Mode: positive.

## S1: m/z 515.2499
107.0857 8 C8H11+
121.1006 7 C9H13+
122.0721 5
127.0387 10 C6H7O3+
133.1012 71 C10H13+
135.0807 7 C9H11O+
137.0962 44 C9H13O+
145.0492 10 C6H9O4+
149.1323 10 C11H17+
163.0604 6 C6H11O5+
173.1333 6 C13H17+
191.1438 100 C13H19O+
209.1541 13 C13H21O2+
307.1036 7 C12H19O9+
461.2182 6 C25H33O8+ loss of 3 H2O
497.2396 9 C25H37O10+ loss of H2O
515.2520 17 C25H39O11+ (precursor)
Assignment: The ion is C25H39O11+.

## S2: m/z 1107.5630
147.0652 9 C6H11O4+
309.1174 18 C12H21O9+
325.1151 17 C12H21O10+
405.3177 20 C29H41O+
423.3275 19 C29H43O2+
433.3101 9 C30H41O2+
451.3227 41 C30H43O3+
453.3360 11 C30H45O3+
469.3338 78 C30H45O4+
471.3489 21 C30H47O4+
487.3433 47 C30H47O5+
619.3864 16 C35H55O9+
633.4010 26 C36H57O9+
765.4485 21 C34H69O18+
795.4548 10 C42H67O14+
927.5051 16 C40H79O23+
945.5153 9
1089.5547 16 C53H85O23+ loss of H2O
1107.5660 100 C53H87O24+ (precursor)
Assignment: Likely formula C53H86O24 ([M+H]+, ion C53H87O24+).

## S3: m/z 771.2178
145.0290 8 C9H5O2+
177.0554 40 C10H9O3+
271.0609 5 C15H11O5+
283.0614 3 C16H11O5+
295.0608 2 C17H11O5+
313.0717 24 C17H13O6+
337.0710 4 C19H13O6+
339.1082 3 C16H19O8+
397.0941 5 C21H17O8+
415.1050 9 C21H19O9+
433.1156 35 C21H21O10+
595.1702 8
651.1714 5 C33H31O14+
771.2180 100 C37H39O18+ (precursor)
Assignment: The ion is C37H39O18+.

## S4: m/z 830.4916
189.1626 18
201.1647 14 C15H21+
207.1746 44 C14H23O+
247.1689 6 C16H23O2+
405.3152 11 C29H41O+
417.3196 17
423.3269 17 C29H43O2+
435.3262 48 C30H43O2+
453.3385 77 C30H45O3+
471.3463 26 C30H47O4+
615.3934 7 C29H59O13+
621.4045 45
633.4045 7 C29H61O14+
651.4149 100
830.4935 78 C42H72NO15+ (precursor)
Assignment: The ion is C42H72NO15+.

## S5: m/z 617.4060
119.0854 13 C9H11+
133.1013 11 C10H13+
135.1167 7 C10H15+
145.1001 14
147.1160 8
159.1169 15 C12H15+
173.1324 11 C13H17+
175.1484 8 C13H19+
185.1329 7 C14H17+
187.1481 24 C14H19+
189.1637 38 C14H21+
191.1796 7 C14H23+
199.1480 14 C15H19+
201.1645 24 C15H21+
203.1803 14 C15H23+
207.1748 34 C14H23O+
213.1647 14 C16H21+
215.1791 12 C16H23+
231.1750 12 C16H23O+
389.3202 12 C29H41+
391.3386 20 C29H43+
401.3209 18
407.3340 15
419.3328 100 C30H43O+
437.3447 65
587.3961 20 C35H55O7+ loss of CH2O
599.3961 9 C36H55O7+ loss of H2O
617.4094 47 C36H57O8+ (precursor)
Assignment: The ion is C36H57O8+.

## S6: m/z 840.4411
385.2032 5 C23H29O5+
461.2718 8
479.2797 40 C30H39O5+
497.2925 100 C30H41O6+
515.3014 28 C30H43O7+
643.3528 4
661.3600 4
840.4373 19 C42H66NO16+ (precursor)
Assignment: The ion is C42H66NO16+. Likely class: Steroids and steroid derivatives.

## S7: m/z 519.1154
69.0332 4 C4H5O+
71.0488 3
83.0489 2
85.0278 3
87.0078 2
111.0440 5 C6H7O2+
129.0544 12 C6H9O3+
215.0562 6 C9H11O6+
233.0667 5 C9H13O7+
287.0564 100 C15H11O6+
Assignment: Ion C24H23O13+; neutral C24H22O13, RDBE 14; structure open.

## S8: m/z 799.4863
85.0285 7 C4H5O2+
91.0388 4
127.0386 7 C6H7O3+
133.1012 3
145.0494 19 C6H9O4+
159.1171 3
163.0604 39 C6H11O5+
175.1480 8 C13H19+
187.1486 5 C14H19+
189.1643 15 C14H21+
193.1597 4
201.1639 8 C15H21+
203.1801 8 C15H23+
207.1752 29 C14H23O+
215.1804 5 C16H23+
229.1958 4
325.1146 41 C12H21O10+
391.3370 11 C29H43+
403.3377 15 C30H43+
409.3470 22 C29H45O+
421.3480 65 C30H45O+
427.3589 10 C29H47O2+
439.3586 100 C30H47O2+
457.3690 26 C30H49O3+
601.4142 8
619.4233 5 C36H59O8+
781.4784 8 C42H69O13+ loss of H2O
799.4891 38 C42H71O14+ (precursor)
Assignment: Likely formula C42H70O14 ([M+H]+, ion C42H71O14+).

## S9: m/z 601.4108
403.3364 16 C30H43+
421.3480 61 C30H45O+
439.3543 13
583.4013 10 C36H55O6+ loss of H2O
601.4114 100 C36H57O7+ (precursor)
Assignment: The ion is C36H57O7+.

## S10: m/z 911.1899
273.0399 8 C14H9O6+
301.0350 3
302.0430 4
303.0506 12 C15H11O7+
313.0344 8 C16H9O7+
585.0668 5 C30H17O13+
603.0789 100 C30H19O14+
749.1367 2
765.1304 7 C36H29O19+
911.1915 9 C42H39O23+ (precursor)
Assignment: Likely formula C42H38O23 ([M+H]+, ion C42H39O23+). Likely class: Flavonoids.
Structure candidates for C42H38O23 [M+H]+, most likely first: CC1OC(OCC2OC(Oc3c(-c4ccc(O)c(O)c4)oc4c(C56OC5(c5ccc(O)c(O)c5)Oc5cc(O)cc(O)c5C6=O)c(O)cc(O)c4c3=O)C(O)C(O)C2O)C(O)C(O)C1O (in silico) 0.16 | none of these 0.84

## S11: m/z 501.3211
371.2211 14 C23H31O4+
389.2340 21 C23H33O5+
483.3110 18 C30H43O5+ loss of H2O
501.3236 100 C30H45O6+ (precursor)
Assignment: The ion is C30H45O6+.
Structure candidates for C30H46O7 [M+H-H2O]+, most likely first: Ganoderic Acid C2, CC(CC(=O)CC(C)C1CC(O)C2(C)C3=C(C(=O)CC12C)C1(C)CCC(O)C(C)(C)C1CC3O)C(=O)O 0.30 | none of these 0.70

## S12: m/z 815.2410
190.0634 3
193.0863 2 C11H13O3+
206.0579 1
221.0821 47 C12H13O4+
271.0618 2
283.0613 9 C16H11O5+
295.0616 1
309.0773 2
313.0718 24 C17H13O6+
323.0926 2
337.0718 11 C19H13O6+
349.0707 2
361.0719 1
365.1246 4 C18H21O8+
367.0824 6 C20H15O7+
379.0822 6 C21H15O7+
383.1358 5 C18H23O9+
397.0937 7 C21H17O8+
415.1038 11 C21H19O9+
433.1147 22 C21H21O10+
653.1907 2 C33H33O14+
695.1990 2 C35H35O15+
797.2332 2 C39H41O18+ loss of H2O
815.2426 100 C39H43O19+ (precursor)
Assignment: Likely formula C39H42O19 ([M+H]+, ion C39H43O19+). Likely class: Flavonoids.
Structure candidates for C39H42O19 [M+H]+, most likely first: COc1cc(C=CC(=O)OCC2OC(OC3C(c4c(O)cc5oc(-c6ccc(O)cc6)cc(=O)c5c4O)OC(CO)C(O)C3O)C(O)C(O)C2O)cc(OC)c1OC (in silico) 0.08 | COc1cc(C=CC(=O)OCC2OC(Oc3cc4oc(-c5ccc(O)cc5)cc(=O)c4c(O)c3C3OC(CO)C(O)C(O)C3O)C(O)C(O)C2O)cc(OC)c1OC (in silico) 0.06 | none of these 0.86

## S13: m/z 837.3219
166.0858 2
428.1627 3
442.1763 3
454.1417 8 C26H20N3O5+
460.1866 7 C26H26N3O5+
472.1512 35 C26H22N3O6+
474.1662 4 C26H24N3O6+
486.1660 2
492.1772 18 C26H26N3O7+
504.1770 13 C27H26N3O7+
522.1896 2
607.2181 7 C33H35O11+
611.2526 3
625.2307 17
639.2480 15
643.2407 2
657.2578 91 C35H37N4O9+
675.2682 19 C35H39N4O10+
787.2859 3
805.2936 9 C40H45N4O14+ loss of CH4O
819.3101 16 C41H47N4O14+ loss of H2O
837.3224 100 C41H49N4O15+ (precursor)
Assignment: Likely formula C41H48N4O15 ([M+H]+, ion C41H49N4O15+). Likely class: Tetrapyrroles and derivatives.

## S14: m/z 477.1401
272.0693 18 C15H12O5+•
300.0644 34 C16H12O6+•
315.0884 100 C17H15O6+
Assignment: Likely formula C23H24O11 ([M+H]+, ion C23H25O11+). Likely class: Flavonoids.

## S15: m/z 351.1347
65.0386 3
91.0543 16 C7H7+
119.0491 36 C8H7O+
147.0446 100 C9H7O2+
159.0918 2
351.1353 4 C20H19N2O4+ (precursor)
Assignment: Likely formula C20H18N2O4 ([M+H]+, ion C20H19N2O4+).
Structure candidates for C20H18N2O4 [M+H]+, most likely first: O=C(C=Cc1ccc(O)cc1)NC(Cc1c[nH]c2ccccc12)C(=O)O 0.38 | none of these 0.62

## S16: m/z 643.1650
211.0586 5 C8H12NaO5+
287.0579 4
309.0381 5 C15H10NaO6+
455.0983 6 C23H19O10+
497.1086 16
643.1686 100 C29H32NaO15+ (precursor)
Assignment: Likely formula C29H32O15 ([M+Na]+, ion C29H32NaO15+).
Structure candidates for C29H32O15 [M+Na]+, most likely first: CC(=O)OC1C(C)OC(Oc2c(-c3ccc(O)cc3)oc3cc(OC4OC(C)C(O)C(O)C4O)cc(O)c3c2=O)C(O)C1O 0.20 | CC(=O)OC1C(O)C(C)OC(Oc2c(-c3ccc(O)cc3)oc3cc(OC4OC(C)C(O)C(O)C4O)cc(O)c3c2=O)C1O 0.16 | CC(=O)OC1C(Oc2c(-c3ccc(O)cc3)oc3cc(OC4OC(C)C(O)C(O)C4O)cc(O)c3c2=O)OC(C)C(O)C1O 0.05 | none of these 0.59

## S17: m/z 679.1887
267.0655 3
283.0609 33 C16H11O5+
284.0691 3
295.0611 11 C17H11O5+
295.0953 3
305.0810 5 C19H13O4+
309.0753 7 C18H13O5+
311.0543 2
313.0719 74 C17H13O6+
323.0921 29 C19H15O5+
333.0764 18 C20H13O5+
337.0715 12 C19H13O6+
351.0869 7 C20H15O6+
361.0713 31 C21H13O6+
379.0827 100 C21H15O7+
397.0926 3
421.0945 9 C23H17O8+
439.1035 39 C23H19O9+
457.1152 2
481.1153 2
499.1240 35 C25H23O11+
517.1361 96 C25H25O12+
679.1893 59 C31H35O17+ (precursor)
Assignment: Likely formula C31H34O17 ([M+H]+, ion C31H35O17+). Likely class: Flavonoids.

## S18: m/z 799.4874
159.1173 4 C12H15+
175.1489 6 C13H19+
187.1490 9 C14H19+
189.1649 18 C14H21+
191.1800 5 C14H23+
199.1494 4
201.1648 11 C15H21+
203.1801 7 C15H23+
207.1758 19
213.1649 4
215.1808 7 C16H23+
217.1949 4 C16H25+
219.1758 4
369.2299 7
391.3380 14 C29H43+
403.3384 28 C30H43+
409.3485 16 C29H45O+
421.3489 100 C30H45O+
423.3641 6 C30H47O+
439.3596 76 C30H47O2+
457.3695 9 C30H49O3+
583.4025 12
589.4133 8 C35H57O7+
601.4135 35 C36H57O7+
619.4241 27 C36H59O8+
637.4356 12 C36H61O9+
781.4786 7 C42H69O13+ loss of H2O
799.4883 30 C42H71O14+ (precursor)
Assignment: Likely formula C42H70O14 ([M+H]+, ion C42H71O14+).

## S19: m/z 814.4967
145.0492 7 C6H9O4+
163.0599 6 C6H11O5+
189.1628 6
201.1631 6
203.1791 6 C15H23+
207.1746 9 C14H23O+
325.1130 6 C12H21O10+
407.3316 6 C29H43O+
419.3323 16 C30H43O+
437.3418 60 C30H45O2+
455.3518 56 C30H47O3+
473.3635 11 C30H49O4+
617.4059 9 C36H57O8+
635.4136 18 C36H59O9+
814.4963 100 C42H72NO14+ (precursor)
Assignment: Likely formula C42H68O14 ([M+NH4]+, ion C42H72NO14+). Likely class: Prenol lipids.

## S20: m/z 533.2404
119.0493 14 C8H7O+
147.0446 100 C9H7O2+
165.0553 5 C9H9O3+
207.1385 4
291.0881 8 C15H15O6+
309.0988 18 C15H17O7+
Assignment: The ion is C28H37O10+.
